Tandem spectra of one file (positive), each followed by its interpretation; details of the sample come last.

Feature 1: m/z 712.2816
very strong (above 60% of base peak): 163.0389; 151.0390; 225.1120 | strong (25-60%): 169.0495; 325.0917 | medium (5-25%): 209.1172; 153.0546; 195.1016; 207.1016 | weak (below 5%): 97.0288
C33H46NO16+; most likely C33H42O16 as [M+NH4]+. No structure assigned. Confidence 0.95. RT = 5.5 min.
Assigned peaks: 97.0288 = C5H5O2+; 151.0390 = C8H7O3+; 153.0546 = C8H9O3+; 163.0389 = C9H7O3+; 169.0495 = C8H9O4+; 195.1016 = C11H15O3+; 207.1016 = C12H15O3+; 209.1172 = C12H17O3+; 225.1120 = C12H17O4+; 325.0917 = C15H17O8+

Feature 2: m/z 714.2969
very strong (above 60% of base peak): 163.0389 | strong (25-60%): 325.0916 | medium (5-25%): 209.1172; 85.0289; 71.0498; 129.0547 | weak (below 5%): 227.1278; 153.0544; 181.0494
C33H48NO16+; most likely C33H44O16 as [M+NH4]+. No structure assigned. Confidence 0.99. RT = 5.5 min.
Assigned peaks: 71.0498 = C4H7O+; 85.0289 = C4H5O2+; 129.0547 = C6H9O3+; 163.0389 = C9H7O3+; 209.1172 = C12H17O3+; 325.0916 = C15H17O8+

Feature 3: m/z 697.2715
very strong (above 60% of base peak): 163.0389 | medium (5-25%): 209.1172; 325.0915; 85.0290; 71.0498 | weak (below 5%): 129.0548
Composition C33H45O16+; not identified further. Confidence 0.96. RT = 5.5 min.
Assigned peaks: 71.0498 = C4H7O+; 85.0290 = C4H5O2+; 129.0548 = C6H9O3+; 163.0389 = C9H7O3+; 209.1172 = C12H17O3+; 325.0915 = C15H17O8+

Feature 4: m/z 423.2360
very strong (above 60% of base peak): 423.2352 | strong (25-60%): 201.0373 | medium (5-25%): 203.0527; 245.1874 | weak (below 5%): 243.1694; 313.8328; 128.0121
C21H36NaO7+; most likely C21H36O7 as [M+Na]+. No structure assigned. Confidence 0.99. RT = 5.7 min.
Assigned peaks: 201.0373 = C6H10NaO6+; 203.0527 = C6H12NaO6+; 245.1874 = C15H26NaO+ loss of C6H10O6; 423.2352 = precursor

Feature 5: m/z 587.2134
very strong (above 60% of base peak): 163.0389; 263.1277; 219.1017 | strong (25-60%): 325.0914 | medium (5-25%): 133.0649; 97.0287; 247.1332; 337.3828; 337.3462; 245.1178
Composition C30H35O12+; not identified further. Confidence 0.99. RT = 5.7 min.
Possible structures for C30H34O12 [M+H]+ (probability): C=C1CC(O)C2C(=C)C(=O)OC2C2C(=C)C(OC3OC(CO)C(OC(=O)C=Cc4ccc(O)c(O)c4)C(O)C3O)CC12, p=11%; C=C1CC(O)C2C(=C)C(=O)OC2C2C(=C)C(OC3OC(CO)C(O)C(OC(=O)C=Cc4ccc(O)c(O)c4)C3O)CC12, p=9%; none of these, p=80%
Assigned peaks: 97.0287 = C5H5O2+; 133.0649 = C9H9O+; 163.0389 = C9H7O3+; 219.1017 = C13H15O3+; 245.1178 = C15H17O3+; 247.1332 = C15H19O3+; 263.1277 = C15H19O4+; 325.0914 = C15H17O8+

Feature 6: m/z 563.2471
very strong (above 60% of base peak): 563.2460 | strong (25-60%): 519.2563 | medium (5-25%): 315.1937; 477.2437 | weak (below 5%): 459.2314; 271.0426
C27H40NaO11+; most likely C27H40O11 as [M+Na]+. No structure assigned. Confidence 0.93. RT = 5.8 min.
Assigned peaks: 271.0426 = C9H12NaO8+; 315.1937 = C18H28NaO3+; 519.2563 = C26H40NaO9+ loss of CO2; 563.2460 = precursor

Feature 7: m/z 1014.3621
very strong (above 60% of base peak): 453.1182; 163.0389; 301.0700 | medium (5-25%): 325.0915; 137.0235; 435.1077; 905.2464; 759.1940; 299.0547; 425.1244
Not annotated. RT = 5.8 min

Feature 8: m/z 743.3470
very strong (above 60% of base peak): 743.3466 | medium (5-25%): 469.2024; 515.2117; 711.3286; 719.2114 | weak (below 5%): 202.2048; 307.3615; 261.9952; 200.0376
Unassigned. RT = 5.9 min

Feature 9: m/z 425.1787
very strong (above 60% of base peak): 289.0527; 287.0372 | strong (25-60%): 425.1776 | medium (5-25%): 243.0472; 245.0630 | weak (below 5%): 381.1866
C19H30NaO9+; most likely C19H30O9 as [M+Na]+. No structure assigned. Confidence 0.98. RT = 6.0 min.
Possible structures for C19H30O9 [M+Na]+ (probability): C=CC(C)(CCC=C(C)C)OC1OC(COC(=O)CC(=O)O)C(O)C(O)C1O, p=49%; CC(C)=CCCC(C)=CCOC1OC(COC(=O)CC(=O)O)C(O)C(O)C1O, p=18%; none of these, p=33%
Assigned peaks: 243.0472 = C8H12NaO7+ loss of C11H18O2; 245.0630 = C8H14NaO7+ loss of C11H16O2; 287.0372 = C9H12NaO9+ loss of C10H18; 289.0527 = C9H14NaO9+ loss of C10H16; 425.1776 = precursor

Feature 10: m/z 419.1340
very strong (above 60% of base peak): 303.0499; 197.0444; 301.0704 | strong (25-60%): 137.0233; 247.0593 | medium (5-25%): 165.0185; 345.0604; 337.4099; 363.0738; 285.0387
Ion formula probably C21H23O9+. Confidence 0.76. RT = 6.1 min.
Assigned peaks: 137.0233 = C7H5O3+; 165.0185 = C8H5O4+; 197.0444 = C9H9O5+; 247.0593 = C13H11O5+ loss of C8H12O4; 285.0387 = C15H9O6+ loss of C6H14O3; 301.0704 = C16H13O6+ loss of C5H10O3; 303.0499 = C15H11O7+ loss of C6H12O2; 345.0604 = C17H13O8+ loss of C4H10O

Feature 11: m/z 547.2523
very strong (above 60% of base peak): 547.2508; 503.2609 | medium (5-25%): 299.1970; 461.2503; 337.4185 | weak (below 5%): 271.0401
C27H40NaO10+; most likely C27H40O10 as [M+Na]+. No structure assigned. Confidence 0.96. RT = 6.4 min.
Assigned peaks: 299.1970 = C18H28NaO2+; 461.2503 = C24H38NaO7+ loss of C3H2O3; 503.2609 = C26H40NaO8+ loss of CO2; 547.2508 = precursor

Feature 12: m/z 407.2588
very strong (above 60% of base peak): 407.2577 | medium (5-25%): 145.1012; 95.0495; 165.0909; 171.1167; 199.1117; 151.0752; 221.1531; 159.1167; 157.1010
Ion formula probably C27H35O3+. Confidence 0.84. RT = 6.5 min.
Assigned peaks: 95.0495 = C6H7O+; 145.1012 = C11H13+; 151.0752 = C9H11O2+; 157.1010 = C12H13+; 159.1167 = C12H15+; 165.0909 = C10H13O2+; 171.1167 = C13H15+; 199.1117 = C14H15O+; 221.1531 = C14H21O2+ loss of C13H14O; 407.2577 = precursor

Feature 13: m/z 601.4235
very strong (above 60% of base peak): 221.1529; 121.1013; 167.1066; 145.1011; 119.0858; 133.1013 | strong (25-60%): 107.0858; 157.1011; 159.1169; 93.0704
Composition C40H57O4+; not identified further. Likely class: Prenol lipids. Confidence 1.00. RT = 7.9 min.
Assigned peaks: 93.0704 = C7H9+; 107.0858 = C8H11+; 119.0858 = C9H11+; 121.1013 = C9H13+; 133.1013 = C10H13+; 145.1011 = C11H13+; 157.1011 = C12H13+; 159.1169 = C12H15+; 167.1066 = C10H15O2+; 221.1529 = C14H21O2+

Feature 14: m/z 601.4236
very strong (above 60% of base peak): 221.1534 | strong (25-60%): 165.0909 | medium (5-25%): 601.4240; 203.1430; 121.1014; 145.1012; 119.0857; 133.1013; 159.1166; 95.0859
Composition C40H57O4+; not identified further. Likely class: Prenol lipids. Confidence 1.00. RT = 8.5 min.
Assigned peaks: 95.0859 = C7H11+; 119.0857 = C9H11+; 121.1014 = C9H13+; 133.1013 = C10H13+; 145.1012 = C11H13+; 159.1166 = C12H15+; 165.0909 = C10H13O2+; 203.1430 = C14H19O+; 221.1534 = C14H21O2+; 601.4240 = precursor

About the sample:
Sample origin: Hemigraphis
Mass spectrometer: Orbitrap Fusion
Sample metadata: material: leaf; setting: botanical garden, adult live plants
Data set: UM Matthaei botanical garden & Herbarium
